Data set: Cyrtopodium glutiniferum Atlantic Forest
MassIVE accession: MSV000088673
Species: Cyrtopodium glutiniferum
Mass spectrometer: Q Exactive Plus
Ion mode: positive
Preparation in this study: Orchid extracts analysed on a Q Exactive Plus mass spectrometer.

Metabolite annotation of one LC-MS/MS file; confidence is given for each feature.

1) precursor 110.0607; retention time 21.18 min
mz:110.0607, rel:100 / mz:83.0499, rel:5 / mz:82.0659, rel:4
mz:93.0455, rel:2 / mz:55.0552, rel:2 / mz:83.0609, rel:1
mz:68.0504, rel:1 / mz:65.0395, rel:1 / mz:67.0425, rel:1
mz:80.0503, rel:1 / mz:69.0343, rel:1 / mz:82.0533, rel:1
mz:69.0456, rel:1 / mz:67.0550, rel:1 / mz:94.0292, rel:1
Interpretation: Composition C6H8NO+; not identified further.
Assigned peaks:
- 55.0552: C4H7+ (C2HNO lost)
- 65.0395: C5H5+ (CH3NO lost)
- 67.0550: C5H7+ (HNCO lost)
- 68.0504: C4H6N+ (C2H2O lost)
- 69.0343: C4H5O+ (C2H3N lost)
- 80.0503: C5H6N+ (CH2O lost)
- 82.0659: C5H8N+ (CO lost)
- 83.0499: C5H7O+ (HCN lost)
- 94.0292: C5H4NO+ (CH4 lost)
- 110.0607: C6H8NO+ precursor

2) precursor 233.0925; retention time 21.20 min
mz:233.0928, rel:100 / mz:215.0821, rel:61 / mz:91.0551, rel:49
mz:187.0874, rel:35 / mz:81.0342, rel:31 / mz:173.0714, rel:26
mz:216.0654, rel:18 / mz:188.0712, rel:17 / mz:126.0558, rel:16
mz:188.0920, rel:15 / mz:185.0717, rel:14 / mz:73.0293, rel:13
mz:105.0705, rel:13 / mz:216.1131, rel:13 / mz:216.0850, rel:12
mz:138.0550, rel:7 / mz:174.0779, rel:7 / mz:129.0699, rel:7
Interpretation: Composition C12H13N2O3+; not identified further.
Assigned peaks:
- 73.0293: C3H5O2+
- 81.0342: C5H5O+
- 91.0551: C7H7+
- 105.0705: C8H9+
- 126.0558: C6H8NO2+
- 129.0699: C10H9+
- 138.0550: C7H8NO2+ (C5H5NO lost)
- 173.0714: C10H9N2O+ (C2H4O2 lost)
- 185.0717: C11H9N2O+ (CH4O2 lost)
- 187.0874: C11H11N2O+ (CH2O2 lost)
- 188.0712: C11H10NO2+ (CH3NO lost)
- 215.0821: C12H11N2O2+ (H2O lost)
- 233.0928: C12H13N2O3+ precursor

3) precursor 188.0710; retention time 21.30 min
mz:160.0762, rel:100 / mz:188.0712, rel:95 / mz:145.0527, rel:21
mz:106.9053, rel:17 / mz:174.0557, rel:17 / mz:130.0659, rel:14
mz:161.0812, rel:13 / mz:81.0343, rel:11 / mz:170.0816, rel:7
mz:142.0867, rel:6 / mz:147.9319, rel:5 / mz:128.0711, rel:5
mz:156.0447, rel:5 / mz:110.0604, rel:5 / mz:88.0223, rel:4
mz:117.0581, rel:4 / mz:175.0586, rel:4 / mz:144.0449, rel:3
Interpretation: Composition C11H10NO2+; not identified further.
Assigned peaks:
- 81.0343: C5H5O+
- 130.0659: C9H8N+ (C2H2O2 lost)
- 145.0527: C9H7NO+•
- 156.0447: C10H6NO+ (CH4O lost)
- 160.0762: C10H10NO+ (CO lost)
- 174.0557: C10H8NO2+ (CH2 lost)
- 188.0712: C11H10NO2+ precursor

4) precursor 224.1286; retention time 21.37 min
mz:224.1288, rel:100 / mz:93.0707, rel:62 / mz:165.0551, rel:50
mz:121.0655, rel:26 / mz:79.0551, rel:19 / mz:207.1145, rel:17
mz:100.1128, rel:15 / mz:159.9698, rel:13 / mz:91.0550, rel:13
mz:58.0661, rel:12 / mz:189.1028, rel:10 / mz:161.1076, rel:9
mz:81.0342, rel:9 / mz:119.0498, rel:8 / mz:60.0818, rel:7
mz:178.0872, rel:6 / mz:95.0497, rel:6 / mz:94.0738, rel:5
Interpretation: Composition C12H18NO3+; not identified further.
Ranked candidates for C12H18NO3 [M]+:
- tyrosine betaine, C[N+](C)(C)C(Cc1ccc(O)cc1)C(=O)O (10%)
- C[N+](C)(C)CC(OC(=O)O)c1ccccc1 (in silico) (5%)
- none of these (85%)
Assigned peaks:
- 58.0661: C3H8N+
- 60.0818: C3H10N+
- 79.0551: C6H7+
- 81.0342: C5H5O+
- 91.0550: C7H7+
- 93.0707: C7H9+
- 95.0497: C6H7O+
- 100.1128: C6H14N+
- 119.0498: C8H7O+
- 121.0655: C8H9O+
- 165.0551: C9H9O3+ (C3H9N lost)
- 178.0872: C10H12NO2+ (C2H6O lost)
- 224.1288: C12H18NO3+ precursor

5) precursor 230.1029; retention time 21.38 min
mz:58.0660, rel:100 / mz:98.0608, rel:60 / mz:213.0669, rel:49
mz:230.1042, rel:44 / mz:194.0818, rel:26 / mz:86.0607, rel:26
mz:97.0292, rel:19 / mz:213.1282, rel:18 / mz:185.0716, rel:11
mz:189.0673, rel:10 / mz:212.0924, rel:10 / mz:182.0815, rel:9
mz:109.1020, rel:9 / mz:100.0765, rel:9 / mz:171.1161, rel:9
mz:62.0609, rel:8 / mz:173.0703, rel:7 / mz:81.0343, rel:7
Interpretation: Composition C10H16NO5+; not identified further.
Ranked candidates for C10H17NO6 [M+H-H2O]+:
- Linamarin, CC(C)(C#N)OC1OC(CO)C(O)C(O)C1O (25%)
- none of these (75%)
Assigned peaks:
- 58.0660: C3H8N+
- 62.0609: C2H8NO+
- 81.0343: C5H5O+
- 86.0607: C4H8NO+
- 97.0292: C5H5O2+
- 98.0608: C5H8NO+
- 100.0765: C5H10NO+
- 109.1020: C8H13+
- 182.0815: C9H12NO3+ (CH4O2 lost)
- 194.0818: C10H12NO3+ (2 H2O lost)
- 212.0924: C10H14NO4+ (H2O lost)
- 230.1042: C10H16NO5+ precursor

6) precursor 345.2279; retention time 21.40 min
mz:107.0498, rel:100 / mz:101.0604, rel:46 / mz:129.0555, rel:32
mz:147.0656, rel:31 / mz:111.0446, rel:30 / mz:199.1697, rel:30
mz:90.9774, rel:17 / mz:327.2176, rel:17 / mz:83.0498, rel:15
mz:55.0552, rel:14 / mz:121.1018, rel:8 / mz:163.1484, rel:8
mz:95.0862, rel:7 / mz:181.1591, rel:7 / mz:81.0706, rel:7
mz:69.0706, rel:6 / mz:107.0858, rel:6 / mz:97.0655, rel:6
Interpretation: C18H33O6+; most likely C18H32O6 as [M+H]+. No structure assigned.
Ranked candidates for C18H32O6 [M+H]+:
- O=C(O)CCCCCCCCCCCOC(=O)CCCCC(=O)O (in silico) (19%)
- none of these (81%)
Assigned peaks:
- 55.0552: C4H7+
- 69.0706: C5H9+
- 81.0706: C6H9+
- 83.0498: C5H7O+
- 95.0862: C7H11+
- 97.0655: C6H9O+
- 101.0604: C5H9O2+
- 107.0498: C7H7O+
- 107.0858: C8H11+
- 111.0446: C6H7O2+
- 121.1018: C9H13+
- 129.0555: C6H9O3+
- 147.0656: C6H11O4+
- 163.1484: C12H19+
- 181.1591: C12H21O+
- 199.1697: C12H23O2+
- 327.2176: C18H31O5+ (H2O lost)

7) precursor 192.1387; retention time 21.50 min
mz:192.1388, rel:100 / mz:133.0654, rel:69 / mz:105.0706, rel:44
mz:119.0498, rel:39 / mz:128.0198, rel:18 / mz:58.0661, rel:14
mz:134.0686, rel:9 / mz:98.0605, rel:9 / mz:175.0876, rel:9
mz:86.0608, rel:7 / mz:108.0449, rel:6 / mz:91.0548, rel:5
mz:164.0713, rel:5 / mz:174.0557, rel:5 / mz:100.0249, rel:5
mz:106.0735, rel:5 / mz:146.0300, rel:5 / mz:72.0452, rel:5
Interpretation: Composition C12H18NO+; not identified further.
Assigned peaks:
- 58.0661: C3H8N+
- 72.0452: C3H6NO+
- 86.0608: C4H8NO+
- 91.0548: C7H7+
- 98.0605: C5H8NO+ (C7H10 lost)
- 105.0706: C8H9+ (C4H9NO lost)
- 108.0449: C6H6NO+ (C6H12 lost)
- 119.0498: C8H7O+ (C4H11N lost)
- 133.0654: C9H9O+ (C3H9N lost)
- 192.1388: C12H18NO+ precursor

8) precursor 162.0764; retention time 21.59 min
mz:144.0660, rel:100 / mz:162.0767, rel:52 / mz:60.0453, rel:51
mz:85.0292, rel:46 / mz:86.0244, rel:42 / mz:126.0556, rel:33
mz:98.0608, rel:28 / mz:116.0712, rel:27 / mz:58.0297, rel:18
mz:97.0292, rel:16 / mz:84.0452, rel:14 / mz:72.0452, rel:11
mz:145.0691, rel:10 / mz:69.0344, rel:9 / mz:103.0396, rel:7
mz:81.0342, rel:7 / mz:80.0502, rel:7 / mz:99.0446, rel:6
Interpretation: Composition C6H12NO4+; not identified further.
Ranked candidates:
- 2-amino-3,4,5,6-tetrahydroxyhexanal, NC(C=O)C(O)C(O)C(O)CO as [M+H-H2O]+ (11%)
- Glucosamine, NC1C(O)OC(CO)C(O)C1O as [M+H-H2O]+ (5%)
- 3-amino-2,3-dideoxy-scyllo-inosose, NC1CC(=O)C(O)C(O)C1O as [M+H]+ (3%)
- none of these (81%)
Assigned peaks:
- 58.0297: C2H4NO+
- 60.0453: C2H6NO+
- 69.0344: C4H5O+ (C2H7NO3 lost)
- 72.0452: C3H6NO+ (C3H6O3 lost)
- 80.0502: C5H6N+ (CH6O4 lost)
- 81.0342: C5H5O+ (CH7NO3 lost)
- 84.0452: C4H6NO+ (C2H6O3 lost)
- 85.0292: C4H5O2+ (C2H7NO2 lost)
- 86.0244: C3H4NO2+ (C3H8O2 lost)
- 97.0292: C5H5O2+ (CH7NO2 lost)
- 98.0608: C5H8NO+ (CH2O2 + H2O lost)
- 99.0446: C5H7O2+ (CH5NO2 lost)
- 103.0396: C4H7O3+ (C2H5NO lost)
- 116.0712: C5H10NO2+ (CH2O2 lost)
- 126.0556: C6H8NO2+ (2 H2O lost)
- 144.0660: C6H10NO3+ (H2O lost)
- 162.0767: C6H12NO4+ precursor

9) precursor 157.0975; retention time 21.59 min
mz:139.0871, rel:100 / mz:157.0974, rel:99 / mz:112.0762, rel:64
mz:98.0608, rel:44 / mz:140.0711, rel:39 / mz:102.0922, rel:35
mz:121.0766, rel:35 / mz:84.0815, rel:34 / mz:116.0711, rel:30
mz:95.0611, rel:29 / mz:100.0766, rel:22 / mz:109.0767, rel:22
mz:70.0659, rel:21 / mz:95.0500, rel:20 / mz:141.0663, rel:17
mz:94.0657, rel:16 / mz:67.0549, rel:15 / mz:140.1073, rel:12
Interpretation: Composition C7H13N2O2+; not identified further.
Assigned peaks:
- 67.0549: C5H7+ (C2H6N2O2 lost)
- 70.0659: C4H8N+ (C3H5NO2 lost)
- 84.0815: C5H10N+ (C2H3NO2 lost)
- 94.0657: C6H8N+ (CH5NO2 lost)
- 95.0500: C6H7O+ (CH6N2O lost)
- 95.0611: C5H7N2+ (C2H6O2 lost)
- 98.0608: C5H8NO+ (C2H5NO lost)
- 100.0766: C5H10NO+ (C2H3NO lost)
- 102.0922: C5H12NO+ (C2HNO lost)
- 109.0767: C6H9N2+ (CH4O2 lost)
- 112.0762: C6H10NO+ (CH3NO lost)
- 116.0711: C5H10NO2+ (C2H3N lost)
- 121.0766: C7H9N2+ (2 H2O lost)
- 139.0871: C7H11N2O+ (H2O lost)
- 140.0711: C7H10NO2+ (NH3 lost)
- 141.0663: C6H9N2O2+ (CH4 lost)
- 157.0974: C7H13N2O2+ precursor

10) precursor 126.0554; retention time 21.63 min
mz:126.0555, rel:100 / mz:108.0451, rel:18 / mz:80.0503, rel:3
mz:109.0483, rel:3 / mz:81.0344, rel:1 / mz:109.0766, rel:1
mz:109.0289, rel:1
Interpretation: Composition C6H8NO2+; not identified further.
Assigned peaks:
- 80.0503: C5H6N+ (CH2O2 lost)
- 81.0344: C5H5O+ (CH3NO lost)
- 108.0451: C6H6NO+ (H2O lost)
- 109.0289: C6H5O2+ (NH3 lost)
- 126.0555: C6H8NO2+ precursor

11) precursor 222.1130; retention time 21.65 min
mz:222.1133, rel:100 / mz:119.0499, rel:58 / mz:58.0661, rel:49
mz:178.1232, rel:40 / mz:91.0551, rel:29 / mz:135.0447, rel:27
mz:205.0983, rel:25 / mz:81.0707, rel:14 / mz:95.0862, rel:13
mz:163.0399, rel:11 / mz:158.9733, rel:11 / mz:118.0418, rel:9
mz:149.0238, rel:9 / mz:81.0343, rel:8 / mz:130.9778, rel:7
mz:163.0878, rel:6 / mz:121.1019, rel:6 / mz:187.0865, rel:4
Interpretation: Composition C12H16NO3+; not identified further.
Assigned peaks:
- 58.0661: C3H8N+
- 81.0343: C5H5O+
- 81.0707: C6H9+
- 91.0551: C7H7+
- 95.0862: C7H11+
- 118.0418: C8H6O+•
- 119.0499: C8H7O+
- 121.1019: C9H13+
- 135.0447: C8H7O2+ (C4H9NO lost)
- 149.0238: C8H5O3+ (C4H11N lost)
- 163.0399: C9H7O3+ (C3H9N lost)
- 178.1232: C11H16NO+ (CO2 lost)
- 222.1133: C12H16NO3+ precursor

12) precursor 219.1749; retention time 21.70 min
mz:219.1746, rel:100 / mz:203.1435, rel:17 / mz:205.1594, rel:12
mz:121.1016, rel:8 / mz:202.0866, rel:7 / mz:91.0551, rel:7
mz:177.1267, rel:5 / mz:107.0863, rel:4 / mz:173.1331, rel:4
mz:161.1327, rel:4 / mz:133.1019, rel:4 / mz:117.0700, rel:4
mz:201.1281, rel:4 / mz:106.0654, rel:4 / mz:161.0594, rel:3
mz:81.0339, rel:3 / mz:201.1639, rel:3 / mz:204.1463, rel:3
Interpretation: Composition C15H23O+; not identified further.
Ranked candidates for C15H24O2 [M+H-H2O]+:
- 3,5-Di-tert-butyl-4-hydroxybenzyl alcohol, CC(C)(C)c1cc(CO)cc(C(C)(C)C)c1O (7%)
- 2,6-di-tert-butyl-4-methoxyphenol, COc1cc(C(C)(C)C)c(O)c(C(C)(C)C)c1 (4%)
- none of these (89%)
Assigned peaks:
- 81.0339: C5H5O+
- 91.0551: C7H7+
- 107.0863: C8H11+
- 117.0700: C9H9+
- 121.1016: C9H13+ (C6H10O lost)
- 133.1019: C10H13+ (C5H10O lost)
- 161.1327: C12H17+ (C3H6O lost)
- 173.1331: C13H17+ (C2H6O lost)
- 201.1639: C15H21+ (H2O lost)
- 203.1435: C14H19O+ (CH4 lost)
- 205.1594: C14H21O+ (CH2 lost)
- 219.1746: C15H23O+ precursor

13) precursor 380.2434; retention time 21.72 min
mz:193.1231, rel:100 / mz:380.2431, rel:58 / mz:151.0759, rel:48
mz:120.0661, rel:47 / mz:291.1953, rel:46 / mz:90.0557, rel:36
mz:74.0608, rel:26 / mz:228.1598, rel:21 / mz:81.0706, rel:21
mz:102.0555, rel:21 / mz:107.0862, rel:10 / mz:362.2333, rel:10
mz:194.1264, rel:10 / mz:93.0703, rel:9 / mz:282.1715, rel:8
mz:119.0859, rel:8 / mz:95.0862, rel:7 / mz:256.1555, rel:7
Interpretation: Composition C21H34NO5+; not identified further.
Assigned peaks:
- 74.0608: C3H8NO+
- 81.0706: C6H9+
- 90.0557: C3H8NO2+
- 93.0703: C7H9+
- 95.0862: C7H11+
- 102.0555: C4H8NO2+
- 107.0862: C8H11+
- 119.0859: C9H11+
- 120.0661: C4H10NO3+
- 151.0759: C9H11O2+
- 193.1231: C12H17O2+
- 228.1598: C12H22NO3+
- 256.1555: C13H22NO4+
- 282.1715: C15H24NO4+ (C6H10O lost)
- 380.2431: C21H34NO5+ precursor

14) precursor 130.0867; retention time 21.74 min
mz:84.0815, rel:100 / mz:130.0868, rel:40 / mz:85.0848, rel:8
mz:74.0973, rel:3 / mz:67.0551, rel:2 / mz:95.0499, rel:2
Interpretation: C6H12NO2+; most likely C6H11NO2 as [M+H]+. No structure assigned.
Ranked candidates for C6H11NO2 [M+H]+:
- Pipecolic acid, O=C(O)C1CCCCN1 (30%)
- none of these (70%)
Assigned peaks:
- 84.0815: C5H10N+ (CH2O2 lost)
- 130.0868: C6H12NO2+ precursor

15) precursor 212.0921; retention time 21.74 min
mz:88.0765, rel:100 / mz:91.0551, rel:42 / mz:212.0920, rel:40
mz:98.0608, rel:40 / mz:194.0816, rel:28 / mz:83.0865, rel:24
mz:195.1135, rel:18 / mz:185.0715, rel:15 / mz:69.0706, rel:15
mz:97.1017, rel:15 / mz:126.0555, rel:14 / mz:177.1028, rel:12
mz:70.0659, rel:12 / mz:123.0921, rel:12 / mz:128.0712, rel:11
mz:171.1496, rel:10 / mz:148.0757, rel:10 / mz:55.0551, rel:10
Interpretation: Composition C10H14NO4+; not identified further.
Assigned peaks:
- 55.0551: C4H7+
- 69.0706: C5H9+
- 70.0659: C4H8N+
- 83.0865: C6H11+
- 88.0765: C4H10NO+
- 91.0551: C7H7+
- 97.1017: C7H13+
- 98.0608: C5H8NO+
- 126.0555: C6H8NO2+ (C4H6O2 lost)
- 128.0712: C6H10NO2+ (C4H4O2 lost)
- 148.0757: C9H10NO+ (CH2O2 + H2O lost)
- 194.0816: C10H12NO3+ (H2O lost)
- 212.0920: C10H14NO4+ precursor

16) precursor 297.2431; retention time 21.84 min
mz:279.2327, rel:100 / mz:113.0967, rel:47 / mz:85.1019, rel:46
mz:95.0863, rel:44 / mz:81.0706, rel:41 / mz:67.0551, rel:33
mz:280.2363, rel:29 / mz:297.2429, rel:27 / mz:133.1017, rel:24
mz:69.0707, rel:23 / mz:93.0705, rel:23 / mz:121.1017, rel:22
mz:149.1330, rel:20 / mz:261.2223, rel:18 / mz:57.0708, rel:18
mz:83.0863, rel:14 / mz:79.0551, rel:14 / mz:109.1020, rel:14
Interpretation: Composition C18H33O3+; not identified further.
Assigned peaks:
- 57.0708: C4H9+
- 67.0551: C5H7+
- 69.0707: C5H9+
- 79.0551: C6H7+
- 81.0706: C6H9+
- 83.0863: C6H11+
- 85.1019: C6H13+
- 93.0705: C7H9+
- 95.0863: C7H11+
- 109.1020: C8H13+
- 113.0967: C7H13O+
- 121.1017: C9H13+
- 133.1017: C10H13+
- 149.1330: C11H17+
- 261.2223: C18H29O+ (2 H2O lost)
- 279.2327: C18H31O2+ (H2O lost)
- 297.2429: C18H33O3+ precursor

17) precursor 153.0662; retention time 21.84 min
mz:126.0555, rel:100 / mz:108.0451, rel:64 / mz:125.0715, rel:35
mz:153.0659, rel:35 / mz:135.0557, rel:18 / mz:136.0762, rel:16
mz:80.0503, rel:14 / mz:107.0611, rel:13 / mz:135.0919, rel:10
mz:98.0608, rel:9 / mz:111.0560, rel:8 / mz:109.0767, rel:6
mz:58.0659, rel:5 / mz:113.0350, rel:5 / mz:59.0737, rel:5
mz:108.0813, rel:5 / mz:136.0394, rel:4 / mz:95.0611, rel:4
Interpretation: Composition C7H9N2O2+; not identified further.
Assigned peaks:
- 80.0503: C5H6N+ (C2H3NO2 lost)
- 95.0611: C5H7N2+ (C2H2O2 lost)
- 98.0608: C5H8NO+ (C2HNO lost)
- 107.0611: C6H7N2+ (CH2O2 lost)
- 108.0451: C6H6NO+ (CH3NO lost)
- 109.0767: C6H9N2+ (CO2 lost)
- 111.0560: C5H7N2O+ (C2H2O lost)
- 113.0350: C4H5N2O2+ (C3H4 lost)
- 125.0715: C6H9N2O+ (CO lost)
- 126.0555: C6H8NO2+ (HCN lost)
- 135.0557: C7H7N2O+ (H2O lost)
- 136.0394: C7H6NO2+ (NH3 lost)
- 153.0659: C7H9N2O2+ precursor

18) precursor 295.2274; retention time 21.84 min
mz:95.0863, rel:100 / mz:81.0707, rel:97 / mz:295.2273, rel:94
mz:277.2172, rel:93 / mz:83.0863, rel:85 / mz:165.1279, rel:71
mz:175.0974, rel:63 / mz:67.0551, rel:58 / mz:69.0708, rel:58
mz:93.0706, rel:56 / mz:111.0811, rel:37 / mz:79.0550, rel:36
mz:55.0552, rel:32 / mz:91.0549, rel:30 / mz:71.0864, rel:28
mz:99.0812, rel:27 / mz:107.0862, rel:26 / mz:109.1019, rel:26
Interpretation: Composition C18H31O3+; not identified further.
Assigned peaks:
- 55.0552: C4H7+
- 67.0551: C5H7+
- 69.0708: C5H9+
- 71.0864: C5H11+
- 79.0550: C6H7+
- 81.0707: C6H9+
- 83.0863: C6H11+
- 91.0549: C7H7+
- 93.0706: C7H9+
- 95.0863: C7H11+
- 99.0812: C6H11O+
- 107.0862: C8H11+
- 109.1019: C8H13+
- 111.0811: C7H11O+
- 165.1279: C11H17O+
- 277.2172: C18H29O2+ (H2O lost)
- 295.2273: C18H31O3+ precursor

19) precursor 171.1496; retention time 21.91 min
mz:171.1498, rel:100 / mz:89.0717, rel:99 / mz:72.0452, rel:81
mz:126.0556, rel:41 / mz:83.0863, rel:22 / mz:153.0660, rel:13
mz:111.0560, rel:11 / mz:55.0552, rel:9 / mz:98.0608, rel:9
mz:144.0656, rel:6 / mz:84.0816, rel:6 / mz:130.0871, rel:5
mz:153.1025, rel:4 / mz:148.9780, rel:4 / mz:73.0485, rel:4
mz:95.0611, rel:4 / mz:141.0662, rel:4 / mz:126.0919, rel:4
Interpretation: C9H19N2O+; most likely C9H18N2O as [M+H]+. No structure assigned.
Ranked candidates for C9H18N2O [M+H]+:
- 3-Cyclohexyl-1,1-dimethylurea, CN(C)C(=O)NC1CCCCC1 (20%)
- none of these (80%)
Assigned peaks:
- 55.0552: C4H7+
- 72.0452: C3H6NO+ (C6H13N lost)
- 83.0863: C6H11+ (C3H8N2O lost)
- 84.0816: C5H10N+ (C4H9NO lost)
- 89.0717: C3H9N2O+ (C6H10 lost)
- 98.0608: C5H8NO+ (C4H11N lost)
- 171.1498: C9H19N2O+ precursor

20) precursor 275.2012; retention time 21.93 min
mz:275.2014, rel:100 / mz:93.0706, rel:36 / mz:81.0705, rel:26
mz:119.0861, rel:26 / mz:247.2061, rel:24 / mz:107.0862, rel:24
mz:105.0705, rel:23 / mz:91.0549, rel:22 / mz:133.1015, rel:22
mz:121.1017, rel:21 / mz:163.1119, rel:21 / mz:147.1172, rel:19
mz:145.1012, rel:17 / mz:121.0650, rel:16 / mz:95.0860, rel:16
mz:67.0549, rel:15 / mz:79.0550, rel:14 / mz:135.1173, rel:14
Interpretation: Composition C18H27O2+; not identified further.
Assigned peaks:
- 67.0549: C5H7+
- 79.0550: C6H7+
- 81.0705: C6H9+
- 91.0549: C7H7+
- 93.0706: C7H9+
- 95.0860: C7H11+
- 105.0705: C8H9+
- 107.0862: C8H11+
- 119.0861: C9H11+
- 121.0650: C8H9O+
- 121.1017: C9H13+
- 133.1015: C10H13+
- 135.1173: C10H15+
- 145.1012: C11H13+
- 147.1172: C11H15+
- 163.1119: C11H15O+
- 247.2061: C17H27O+ (CO lost)
- 275.2014: C18H27O2+ precursor
